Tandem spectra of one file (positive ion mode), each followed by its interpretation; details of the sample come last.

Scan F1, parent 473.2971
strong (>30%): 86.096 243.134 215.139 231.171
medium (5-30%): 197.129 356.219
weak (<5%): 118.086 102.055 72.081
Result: C22H41N4O7+; most likely C22H40N4O7 as [M+H]+. No structure assigned. RT 251 s.
Peak formulas, by exact mass: 356.219: C17H30N3O5+; 243.134: C11H19N2O4+; 231.171: C11H23N2O3+; 215.139: C10H19N2O3+; 197.129: C10H17N2O2+; 118.086: C5H12NO2+; 102.055: C4H8NO2+; 86.096: C5H12N+; 72.081: C4H10N+

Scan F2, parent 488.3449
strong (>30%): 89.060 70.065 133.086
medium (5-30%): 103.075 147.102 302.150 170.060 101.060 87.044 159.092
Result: Ion formula C22H50NO10+; adduct and structure open. Likely class: Organooxygen compounds. RT 322 s.
Peak formulas, by exact mass: 170.060: C11H8NO+; 147.102: C7H15O3+; 133.086: C6H13O3+; 103.075: C5H11O2+; 101.060: C5H9O2+; 89.060: C4H9O2+; 87.044: C4H7O2+

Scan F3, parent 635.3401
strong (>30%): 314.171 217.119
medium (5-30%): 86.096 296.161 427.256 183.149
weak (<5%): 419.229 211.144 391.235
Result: C30H47N6O9+; most likely C30H46N6O9 as [M+H]+. No structure assigned. Likely class: Polypeptides. RT 225 s.
Peak formulas, by exact mass: 427.256: C20H35N4O6+; 391.235: C20H31N4O4+; 314.171: C14H24N3O5+; 296.161: C14H22N3O4+; 217.119: C9H17N2O4+; 211.144: C11H19N2O2+; 183.149: C10H19N2O+; 86.096: C5H12N+
Candidates for C30H46N6O9 [M+H]+, with the chance of each: CC(C)CC(NC(=O)C1CCCN1C(=O)C1CCC(=O)N1)C(=O)N1CCCC1C(=O)N1CCCC1C(=O)NC(C(=O)O)C(C)O (in silico) (13%); CCC(C)C(NC(=O)C1CCCN1C(=O)C1CCC(=O)N1)C(=O)N1CCCC1C(=O)N1CCCC1C(=O)NC(C(=O)O)C(C)O (in silico) (3%); other (84%)

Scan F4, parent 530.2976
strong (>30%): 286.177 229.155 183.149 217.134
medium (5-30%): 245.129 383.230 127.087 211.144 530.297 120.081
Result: C27H40N5O6+; most likely C27H39N5O6 as [M+H]+. No structure assigned. Likely class: Polypeptides. RT 256 s.
Peak formulas, by exact mass: 530.297: precursor; 383.230: C18H31N4O5+; 286.177: C13H24N3O4+; 245.129: C14H17N2O2+; 229.155: C11H21N2O3+; 217.134: C13H17N2O+; 211.144: C11H19N2O2+; 183.149: C10H19N2O+; 127.087: C6H11N2O+; 120.081: C8H10N+
Candidates for C27H39N5O6 [M+H]+, with the chance of each: CCC(C)C(NC(=O)C1CCCN1C(=O)CNC(=O)C1CCCN1C(=O)C(N)Cc1ccccc1)C(=O)O (30%); CC(C)CC(NC(=O)C1CCCN1C(=O)CNC(=O)C1CCCN1C(=O)C(N)Cc1ccccc1)C(=O)O (in silico) (7%); other (63%)

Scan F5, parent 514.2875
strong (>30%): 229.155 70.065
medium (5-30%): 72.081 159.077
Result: Ion formula C23H40N5O8+; adduct and structure open. RT 232 s.
Peak formulas, by exact mass: 229.155: C11H21N2O3+; 159.077: C6H11N2O3+; 72.081: C4H10N+; 70.065: C4H8N+

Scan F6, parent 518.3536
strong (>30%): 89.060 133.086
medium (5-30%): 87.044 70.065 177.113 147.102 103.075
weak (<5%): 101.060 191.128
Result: C23H52NO11+; most likely C23H48O11 as [M+NH4]+. No structure assigned. Likely class: Organooxygen compounds. RT 304 s.
Peak formulas, by exact mass: 191.128: C9H19O4+; 177.113: C8H17O4+; 147.102: C7H15O3+; 133.086: C6H13O3+; 103.075: C5H11O2+; 101.060: C5H9O2+; 89.060: C4H9O2+; 87.044: C4H7O2+

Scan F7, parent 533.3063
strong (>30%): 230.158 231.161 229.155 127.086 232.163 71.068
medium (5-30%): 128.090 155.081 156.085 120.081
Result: Unassigned. RT 286 s.

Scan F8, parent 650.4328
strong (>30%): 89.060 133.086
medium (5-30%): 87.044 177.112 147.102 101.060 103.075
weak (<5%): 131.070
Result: C29H64NO14+; most likely C29H60O14 as [M+NH4]+. No structure assigned. Likely class: Organooxygen compounds. RT 322 s.
Peak formulas, by exact mass: 177.112: C8H17O4+; 147.102: C7H15O3+; 133.086: C6H13O3+; 131.070: C6H11O3+; 103.075: C5H11O2+; 101.060: C5H9O2+; 89.060: C4H9O2+; 87.044: C4H7O2+

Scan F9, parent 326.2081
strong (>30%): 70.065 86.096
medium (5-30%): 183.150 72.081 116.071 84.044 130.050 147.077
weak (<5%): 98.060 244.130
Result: C16H28N3O4+; most likely C16H27N3O4 as [M+H]+. No structure assigned. RT 222 s.
Peak formulas, by exact mass: 244.130: C10H18N3O4+ (C6H10 lost); 183.150: C10H19N2O+; 147.077: C5H11N2O3+; 130.050: C5H8NO3+; 116.071: C5H10NO2+; 98.060: C5H8NO+; 86.096: C5H12N+; 84.044: C4H6NO+; 72.081: C4H10N+; 70.065: C4H8N+
Candidates for C16H27N3O4 [M+H]+, with the chance of each: Pro-Ile-Pro, CCC(C)C(NC(=O)C1CCCN1)C(=O)N1CCCC1C(=O)O (15%); Ile-Pro-Pro, CCC(C)C(N)C(=O)N1CCCC1C(=O)N1CCCC1C(=O)O (8%); Pro-Leu-Pro, CC(C)CC(NC(=O)C1CCCN1)C(=O)N1CCCC1C(=O)O (7%); other (70%)

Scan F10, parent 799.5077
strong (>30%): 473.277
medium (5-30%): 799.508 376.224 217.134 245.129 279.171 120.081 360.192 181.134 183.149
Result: Unassigned. RT 279 s.

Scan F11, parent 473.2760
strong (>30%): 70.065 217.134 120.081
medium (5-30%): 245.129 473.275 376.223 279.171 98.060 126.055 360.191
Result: C25H37N4O5+; most likely C25H36N4O5 as [M+H]+. No structure assigned. Likely class: Polypeptides. RT 310 s.
Peak formulas, by exact mass: 473.275: precursor; 376.223: C20H30N3O4+ (C5H7NO lost); 360.191: C19H26N3O4+; 279.171: C15H23N2O3+; 245.129: C14H17N2O2+; 217.134: C13H17N2O+; 126.055: C6H8NO2+; 120.081: C8H10N+; 98.060: C5H8NO+; 70.065: C4H8N+
Candidates for C25H36N4O5 [M+H]+, with the chance of each: CC(C)CC(NC(=O)C(Cc1ccccc1)NC(=O)C1CCCN1C(=O)C1CCCN1)C(=O)O (in silico) (16%); CCC(C)C(NC(=O)C(Cc1ccccc1)NC(=O)C1CCCN1C(=O)C1CCCN1)C(=O)O (in silico) (7%); other (77%)

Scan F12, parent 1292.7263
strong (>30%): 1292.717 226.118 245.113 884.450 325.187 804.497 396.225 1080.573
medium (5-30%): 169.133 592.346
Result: No annotation. RT 322 s.

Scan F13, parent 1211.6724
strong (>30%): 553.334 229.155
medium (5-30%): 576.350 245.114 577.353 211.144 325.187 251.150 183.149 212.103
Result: Not annotated. RT 229 s.

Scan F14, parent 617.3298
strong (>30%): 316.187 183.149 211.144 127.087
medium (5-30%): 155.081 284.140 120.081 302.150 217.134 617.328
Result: C30H45N6O8+; most likely C30H44N6O8 as [M+H]+. No structure assigned. Likely class: Polypeptides. RT 257 s.
Peak formulas, by exact mass: 617.328: precursor; 316.187: C14H26N3O5+; 302.150: C16H20N3O3+; 284.140: C16H18N3O2+; 217.134: C13H17N2O+; 211.144: C11H19N2O2+; 183.149: C10H19N2O+; 155.081: C7H11N2O2+; 127.087: C6H11N2O+; 120.081: C8H10N+
Candidates for C30H44N6O8 [M+H]+, with the chance of each: CC(C)CC(NC(=O)C1CCCN1C(=O)C(Cc1ccccc1)NC(=O)C1CCCN1C(=O)CN)C(=O)NC(CO)C(=O)O (in silico) (8%); CCC(C)C(NC(=O)C1CCCN1C(=O)C(Cc1ccccc1)NC(=O)C1CCCN1C(=O)CN)C(=O)NC(CO)C(=O)O (in silico) (8%); other (84%)

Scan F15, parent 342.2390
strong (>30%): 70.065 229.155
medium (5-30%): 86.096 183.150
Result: C17H31N3O4, seen as [M+H]+. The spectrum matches diprotin A, N1(C(=O)C(N)C(C)CC)CCCC1C(=O)NC(C(=O)O)C(C)CC (MSI level 2). Isomers are not excluded. Class: Carboxylic acids and derivatives. RT 231 s.
Peak formulas, by exact mass: 229.155: C11H21N2O3+; 183.150: C10H19N2O+; 86.096: C5H12N+; 70.065: C4H8N+

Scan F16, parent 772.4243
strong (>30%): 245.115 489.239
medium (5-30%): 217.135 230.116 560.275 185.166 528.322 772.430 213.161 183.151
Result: C38H58N7O10+; most likely C38H57N7O10 as [M+H]+. No structure assigned. RT 268 s.
Peak formulas, by exact mass: 772.430: precursor; 489.239: C29H33N2O5+; 245.115: C11H13N6O+; 230.116: C10H12N7+

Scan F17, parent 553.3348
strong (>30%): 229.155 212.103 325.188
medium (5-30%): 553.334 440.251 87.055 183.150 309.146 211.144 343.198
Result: C26H45N6O7+; most likely C26H44N6O7 as [M+H]+. No structure assigned. RT 228 s.
Peak formulas, by exact mass: 553.334: precursor; 440.251: C20H34N5O6+; 343.198: C15H27N4O5+; 325.188: C15H25N4O4+; 309.146: C15H21N2O5+; 229.155: C11H21N2O3+; 212.103: C9H14N3O3+; 211.144: C11H19N2O2+; 183.150: C10H19N2O+; 87.055: C3H7N2O+

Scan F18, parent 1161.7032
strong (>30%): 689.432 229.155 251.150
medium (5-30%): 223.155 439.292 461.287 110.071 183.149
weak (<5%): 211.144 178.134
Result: Unknown. RT 280 s.

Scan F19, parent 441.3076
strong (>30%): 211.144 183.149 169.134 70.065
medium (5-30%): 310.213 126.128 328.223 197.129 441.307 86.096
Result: C22H41N4O5+; most likely C22H40N4O5 as [M+H]+. No structure assigned. RT 298 s.
Peak formulas, by exact mass: 441.307: precursor; 328.223: C16H30N3O4+; 310.213: C16H28N3O3+; 211.144: C11H19N2O2+; 197.129: C10H17N2O2+; 183.149: C10H19N2O+; 169.134: C9H17N2O+; 126.128: C8H16N+; 86.096: C5H12N+; 70.065: C4H8N+

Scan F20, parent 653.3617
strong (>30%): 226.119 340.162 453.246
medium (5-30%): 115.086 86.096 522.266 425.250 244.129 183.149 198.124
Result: C29H49N8O9+; most likely C29H48N8O9 as [M+H]+. No structure assigned. Likely class: Carboxylic acids and derivatives. RT 255 s.
Peak formulas, by exact mass: 522.266: C23H36N7O7+; 453.246: C20H33N6O6+; 244.129: C10H18N3O4+; 226.119: C10H16N3O3+; 198.124: C9H16N3O2+; 183.149: C10H19N2O+; 115.086: C5H11N2O+; 86.096: C5H12N+

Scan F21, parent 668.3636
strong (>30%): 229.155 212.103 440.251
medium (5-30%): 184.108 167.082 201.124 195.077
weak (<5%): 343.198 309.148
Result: C30H50N7O10+; most likely C30H49N7O10 as [M+H]+. No structure assigned. Likely class: Peptidomimetics. RT 246 s.
Peak formulas, by exact mass: 343.198: C15H27N4O5+; 309.148: C20H21O3+; 229.155: C11H21N2O3+; 212.103: C9H14N3O3+; 201.124: C9H17N2O3+; 195.077: C9H11N2O3+; 184.108: C8H14N3O2+; 167.082: C8H11N2O2+

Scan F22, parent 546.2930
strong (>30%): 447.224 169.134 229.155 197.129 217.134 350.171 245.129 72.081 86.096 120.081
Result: C27H40N5O7+; most likely C27H39N5O7 as [M+H]+. No structure assigned. Likely class: Polypeptides. RT 230 s.
Peak formulas, by exact mass: 447.224: C22H31N4O6+ (C5H9NO lost); 350.171: C17H24N3O5+; 245.129: C14H17N2O2+; 229.155: C11H21N2O3+; 217.134: C13H17N2O+; 197.129: C10H17N2O2+; 169.134: C9H17N2O+; 120.081: C8H10N+; 86.096: C5H12N+; 72.081: C4H10N+
Candidates for C27H39N5O7 [M+H]+, with the chance of each: CC(C)C(N)C(=O)N1CCCC1C(=O)N1CCCC1C(=O)NC(Cc1ccccc1)C(=O)NC(CO)C(=O)O (in silico) (17%); other (83%)

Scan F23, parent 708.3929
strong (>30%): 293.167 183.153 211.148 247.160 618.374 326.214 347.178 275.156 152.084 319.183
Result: No annotation. RT 246 s.

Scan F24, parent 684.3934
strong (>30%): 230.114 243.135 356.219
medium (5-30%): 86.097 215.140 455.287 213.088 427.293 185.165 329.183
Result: C31H54N7O10+; most likely C31H53N7O10 as [M+H]+. No structure assigned. Likely class: Carboxylic acids and derivatives. RT 233 s.
Peak formulas, by exact mass: 427.293: C21H39N4O5+; 329.183: C14H25N4O5+; 215.140: C10H19N2O3+; 185.165: C10H21N2O+; 86.097: C5H12N+

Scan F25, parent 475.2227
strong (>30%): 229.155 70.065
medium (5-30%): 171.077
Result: Ion formula C20H35N4O7S+; adduct and structure open. RT 237 s.
Peak formulas, by exact mass: 229.155: C11H21N2O3+; 171.077: C7H11N2O3+; 70.065: C4H8N+

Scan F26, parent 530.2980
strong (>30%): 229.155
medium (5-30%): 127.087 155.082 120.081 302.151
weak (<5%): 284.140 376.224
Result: C27H40N5O6+; most likely C27H39N5O6 as [M+H]+. No structure assigned. Likely class: Polypeptides. RT 286 s.
Peak formulas, by exact mass: 376.224: C20H30N3O4+; 302.151: C16H20N3O3+; 284.140: C16H18N3O2+; 229.155: C11H21N2O3+; 155.082: C7H11N2O2+; 127.087: C6H11N2O+; 120.081: C8H10N+
Candidates for C27H39N5O6 [M+H]+, with the chance of each: CCC(C)C(NC(=O)C1CCCN1C(=O)C(Cc1ccccc1)NC(=O)C1CCCN1C(=O)CN)C(=O)O (49%); CC(C)CC(NC(=O)C1CCCN1C(=O)C(Cc1ccccc1)NC(=O)C1CCCN1C(=O)CN)C(=O)O (21%); other (30%)

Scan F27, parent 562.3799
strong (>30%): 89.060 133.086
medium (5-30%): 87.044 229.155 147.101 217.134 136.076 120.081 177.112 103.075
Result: C25H56NO12+; most likely C25H52O12 as [M+NH4]+. No structure assigned. Likely class: Organooxygen compounds. RT 307 s.
Peak formulas, by exact mass: 177.112: C8H17O4+; 147.101: C7H15O3+; 133.086: C6H13O3+; 103.075: C5H11O2+; 89.060: C4H9O2+; 87.044: C4H7O2+
Candidates for C25H52O12 [M+NH4]+, with the chance of each: CC(C)OCCOCCOCCOCCOCCOCCOCCOCCOCCOCCOCCO (6%); CCOCCOCCOCCOCCOCCOCCOCCOCCOCCOCCOCCOC (5%); CC(COCCOCCOCCOCCOCCO)OCC(C)OCC(C)OCCOCCOCCO (in silico) (4%); other (85%)

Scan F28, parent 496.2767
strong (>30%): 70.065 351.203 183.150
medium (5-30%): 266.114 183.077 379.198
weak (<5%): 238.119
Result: C23H38N5O7+; most likely C23H37N5O7 as [M+H]+. No structure assigned. Likely class: Polypeptides. RT 254 s.
Peak formulas, by exact mass: 379.198: C18H27N4O5+; 351.203: C17H27N4O4+; 266.114: C12H16N3O4+; 238.119: C11H16N3O3+; 183.150: C10H19N2O+; 183.077: C8H11N2O3+; 70.065: C4H8N+
Candidates for C23H37N5O7 [M+H]+, with the chance of each: CCC(C)C(NC(=O)C1CCCN1C(=O)CNC(=O)C1CCC(=O)N1)C(=O)NC(C(=O)O)C(C)C (in silico) (8%); CC(C)CC(NC(=O)C1CCCN1C(=O)CNC(=O)C1CCC(=O)N1)C(=O)NC(C(=O)O)C(C)C (in silico) (6%); other (86%)

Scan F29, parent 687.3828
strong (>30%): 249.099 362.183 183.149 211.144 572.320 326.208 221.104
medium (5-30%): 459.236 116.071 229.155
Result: C33H51N8O8+; most likely C33H50N8O8 as [M+H]+. No structure assigned. Likely class: Polypeptides. RT 283 s.
Peak formulas, by exact mass: 459.236: C22H31N6O5+; 249.099: C11H13N4O3+; 229.155: C11H21N2O3+; 221.104: C10H13N4O2+; 211.144: C11H19N2O2+; 183.149: C10H19N2O+; 116.071: C5H10NO2+
Candidates for C33H50N8O8 [M+H]+, with the chance of each: CC(C)CC(NC(=O)C1CCCN1C(=O)C(CC(C)C)NC(=O)C(Cc1cnc[nH]1)NC(=O)C1CCC(=O)N1)C(=O)N1CCCC1C(=O)O (in silico) (7%); CCC(C)C(NC(=O)C1CCCN1C(=O)C(CC(C)C)NC(=O)C(Cc1cnc[nH]1)NC(=O)C1CCC(=O)N1)C(=O)N1CCCC1C(=O)O (in silico) (5%); other (88%)

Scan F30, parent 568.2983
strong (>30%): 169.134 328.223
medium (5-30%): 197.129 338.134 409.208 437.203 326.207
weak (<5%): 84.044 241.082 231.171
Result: C26H42N5O9+; most likely C26H41N5O9 as [M+H]+. No structure assigned. Likely class: Polypeptides. RT 269 s.
Peak formulas, by exact mass: 437.203: C20H29N4O7+; 409.208: C19H29N4O6+; 338.134: C15H20N3O6+; 328.223: C16H30N3O4+; 326.207: C16H28N3O4+; 241.082: C10H13N2O5+; 231.171: C11H23N2O3+; 197.129: C10H17N2O2+; 169.134: C9H17N2O+; 84.044: C4H6NO+
Candidates for C26H41N5O9 [M+H]+, with the chance of each: CC(C)CC(NC(=O)C(NC(=O)C1CCCN1C(=O)C(CCC(=O)O)NC(=O)C1CCC(=O)N1)C(C)C)C(=O)O (in silico) (8%); CCC(C)C(NC(=O)C(NC(=O)C1CCCN1C(=O)C(CCC(=O)O)NC(=O)C1CCC(=O)N1)C(C)C)C(=O)O (in silico) (3%); other (89%)

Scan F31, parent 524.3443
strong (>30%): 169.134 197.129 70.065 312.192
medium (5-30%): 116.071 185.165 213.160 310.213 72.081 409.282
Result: C26H46N5O6+; most likely C26H45N5O6 as [M+H]+. No structure assigned. Likely class: Polypeptides. RT 253 s.
Peak formulas, by exact mass: 409.282: C21H37N4O4+; 312.192: C15H26N3O4+; 310.213: C16H28N3O3+; 213.160: C11H21N2O2+; 197.129: C10H17N2O2+; 185.165: C10H21N2O+; 169.134: C9H17N2O+; 116.071: C5H10NO2+; 72.081: C4H10N+; 70.065: C4H8N+
Candidates for C26H45N5O6 [M+H]+, with the chance of each: CC(C)CC(NC(=O)C(N)C(C)C)C(=O)N1CCCC1C(=O)NC(C(=O)N1CCCC1C(=O)O)C(C)C (57%); CCC(C)C(NC(=O)C(N)C(C)C)C(=O)N1CCCC1C(=O)NC(C(=O)N1CCCC1C(=O)O)C(C)C (in silico) (3%); other (40%)

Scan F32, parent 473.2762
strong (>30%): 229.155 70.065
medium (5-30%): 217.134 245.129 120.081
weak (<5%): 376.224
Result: C25H37N4O5+; most likely C25H36N4O5 as [M+H]+. No structure assigned. Likely class: Polypeptides. RT 280 s.
Peak formulas, by exact mass: 376.224: C20H30N3O4+ (C5H7NO lost); 245.129: C14H17N2O2+; 229.155: C11H21N2O3+; 217.134: C13H17N2O+; 120.081: C8H10N+; 70.065: C4H8N+
Candidates for C25H36N4O5 [M+H]+, with the chance of each: CCC(C)C(NC(=O)C1CCCN1C(=O)C(Cc1ccccc1)NC(=O)C1CCCN1)C(=O)O (in silico) (16%); CC(C)CC(NC(=O)C1CCCN1C(=O)C(Cc1ccccc1)NC(=O)C1CCCN1)C(=O)O (in silico) (5%); other (79%)

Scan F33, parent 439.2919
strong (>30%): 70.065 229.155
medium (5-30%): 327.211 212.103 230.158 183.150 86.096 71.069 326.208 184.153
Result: C22H39N4O5+; most likely C22H38N4O5 as [M+H]+. No structure assigned. Likely class: Polypeptides. RT 247 s.
Peak formulas, by exact mass: 326.208: C16H28N3O4+; 229.155: C11H21N2O3+; 212.103: C9H14N3O3+; 183.150: C10H19N2O+; 86.096: C5H12N+; 70.065: C4H8N+

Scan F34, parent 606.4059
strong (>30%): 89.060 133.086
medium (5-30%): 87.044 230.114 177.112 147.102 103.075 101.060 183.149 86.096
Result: C27H60NO13+; most likely C27H56O13 as [M+NH4]+. No structure assigned. Likely class: Organooxygen compounds. RT 314 s.
Peak formulas, by exact mass: 177.112: C8H17O4+; 147.102: C7H15O3+; 133.086: C6H13O3+; 103.075: C5H11O2+; 101.060: C5H9O2+; 89.060: C4H9O2+; 87.044: C4H7O2+

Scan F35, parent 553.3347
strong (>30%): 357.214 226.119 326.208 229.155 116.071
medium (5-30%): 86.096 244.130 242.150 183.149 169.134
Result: C26H45N6O7+; most likely C26H44N6O7 as [M+H]+. No structure assigned. RT 307 s.
Peak formulas, by exact mass: 357.214: C16H29N4O5+; 326.208: C16H28N3O4+; 244.130: C10H18N3O4+; 242.150: C11H20N3O3+; 229.155: C11H21N2O3+; 226.119: C10H16N3O3+; 183.149: C10H19N2O+; 169.134: C9H17N2O+; 116.071: C5H10NO2+; 86.096: C5H12N+

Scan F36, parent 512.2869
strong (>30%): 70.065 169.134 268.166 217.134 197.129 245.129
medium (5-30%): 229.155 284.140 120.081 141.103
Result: C27H38N5O5+; most likely C27H37N5O5 as [M+H]+. No structure assigned. Likely class: Carboxylic acids and derivatives. RT 280 s.
Peak formulas, by exact mass: 284.140: C16H18N3O2+; 268.166: C13H22N3O3+; 245.129: C14H17N2O2+; 229.155: C11H21N2O3+; 217.134: C13H17N2O+; 197.129: C10H17N2O2+; 169.134: C9H17N2O+; 141.103: C7H13N2O+; 120.081: C8H10N+; 70.065: C4H8N+
Candidates for C27H37N5O5 [M+H]+, with the chance of each: CC1NC(=O)C(C(C)C)NC(=O)C2CCCN2C(=O)C(Cc2ccccc2)NC(=O)C2CCCN2C1=O (in silico) (15%); other (85%)

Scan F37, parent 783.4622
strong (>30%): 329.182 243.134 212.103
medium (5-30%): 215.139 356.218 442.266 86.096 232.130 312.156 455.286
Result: Unknown. RT 285 s.

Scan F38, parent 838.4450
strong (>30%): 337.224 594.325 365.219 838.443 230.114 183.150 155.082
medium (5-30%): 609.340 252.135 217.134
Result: C41H60N9O10+; most likely C41H59N9O10 as [M+H]+. No structure assigned. Likely class: Peptidomimetics. RT 300 s.
Peak formulas, by exact mass: 838.443: precursor; 337.224: C17H29N4O3+; 252.135: C12H18N3O3+; 217.134: C13H17N2O+; 183.150: C10H19N2O+; 155.082: C7H11N2O2+
Candidates for C41H59N9O10 [M+H]+, with the chance of each: CCC(C)C(NC(=O)C1CCCN1C(=O)CNC(=O)C1CCCN1C(=O)C(Cc1ccccc1)NC(=O)C1CCCN1)C(=O)N1CCCC1C(=O)NC(CC(N)=O)C(=O)O (52%); CC(C)CC(NC(=O)C1CCCN1C(=O)CNC(=O)C1CCCN1C(=O)C(Cc1ccccc1)NC(=O)C1CCCN1)C(=O)N1CCCC1C(=O)NC(CC(N)=O)C(=O)O (in silico) (5%); other (43%)

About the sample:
Organism: Escherichia coli
Acquired on: Orbitrap ID-X
Medium: LB
Extract: XAD resin
Method: Orbitrap ID-X LC-MS/MS
Dataset: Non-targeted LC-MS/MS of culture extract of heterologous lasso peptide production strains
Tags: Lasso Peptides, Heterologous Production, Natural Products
